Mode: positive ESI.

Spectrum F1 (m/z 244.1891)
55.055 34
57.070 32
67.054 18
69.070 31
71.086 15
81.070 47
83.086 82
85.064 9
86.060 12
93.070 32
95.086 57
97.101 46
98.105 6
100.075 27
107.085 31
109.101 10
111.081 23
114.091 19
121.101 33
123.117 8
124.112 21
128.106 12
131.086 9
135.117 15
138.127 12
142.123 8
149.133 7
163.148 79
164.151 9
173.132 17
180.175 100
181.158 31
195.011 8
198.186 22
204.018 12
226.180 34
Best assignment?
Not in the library, but it fragments like Brassylic acid (O=C(O)CCCCCCCCCCCC(=O)O) offset by -0.9840 = +HN -O. That gives C13H25NO3 ([M+H]+). Likely change: O replaced by NH (such as acid to amide). The formula is firmer than the structure. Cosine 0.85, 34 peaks. RT = 412 s.
Peaks:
m/z 55.055 C4H7+
m/z 57.070 C4H9+
m/z 67.054 C5H7+
m/z 69.070 C5H9+
m/z 71.086 C5H11+
m/z 81.070 C6H9+
m/z 83.086 C6H11+
m/z 85.064 C5H9O+
m/z 93.070 C7H9+
m/z 95.086 C7H11+
m/z 97.101 C7H13+
m/z 100.075 C5H10NO+
m/z 107.085 C8H11+
m/z 109.101 C8H13+
m/z 111.081 C7H11O+
m/z 114.091 C6H12NO+
m/z 121.101 C9H13+
m/z 123.117 C9H15+
m/z 124.112 C8H14N+
m/z 128.106 C7H14NO+
m/z 131.086 C10H11+
m/z 135.117 C10H15+
m/z 138.127 C9H16N+
m/z 142.123 C8H16NO+
m/z 149.133 C11H17+
m/z 163.148 C12H19+
m/z 173.132 C13H17+
m/z 180.175 C12H22N+
m/z 181.158 C12H21O+
m/z 198.186 C12H24NO+
m/z 226.180 C13H24NO2+

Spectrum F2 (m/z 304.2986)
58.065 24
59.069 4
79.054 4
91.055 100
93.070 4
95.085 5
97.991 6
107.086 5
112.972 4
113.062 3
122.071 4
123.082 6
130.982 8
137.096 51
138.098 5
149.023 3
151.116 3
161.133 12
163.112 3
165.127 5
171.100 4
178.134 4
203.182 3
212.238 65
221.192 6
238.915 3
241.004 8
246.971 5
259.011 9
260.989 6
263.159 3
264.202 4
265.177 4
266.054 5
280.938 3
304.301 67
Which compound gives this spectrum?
The ion is C21H38N+. Class: Benzene and substituted derivatives. Estimated probability 0.99. RT = 488 s.
Peaks:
m/z 58.065 C3H8N+
m/z 91.055 C7H7+
m/z 93.070 C7H9+
m/z 95.085 C7H11+
m/z 107.086 C8H11+
m/z 161.133 C12H17+
m/z 212.238 C14H30N+
m/z 304.301 C21H38N+ (precursor)

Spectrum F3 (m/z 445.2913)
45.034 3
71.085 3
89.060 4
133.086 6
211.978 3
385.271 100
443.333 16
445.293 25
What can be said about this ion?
C25H42NaO5+; most likely C25H42O5 as [M+Na]+. No structure assigned. Estimated probability 0.95. RT = 545 s.
Peaks:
m/z 385.271 C23H38NaO3+
m/z 445.293 C25H42NaO5+ (precursor)

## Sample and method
Species: Taonia atomaria
MS platform: LCMS-qTOF
Preparation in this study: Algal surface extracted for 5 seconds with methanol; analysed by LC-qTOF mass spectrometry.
Run details: material: algal surface extract; extract: methanol, 5 s surface rinse
Data set: Taonia atomaria COHESION project surface extract
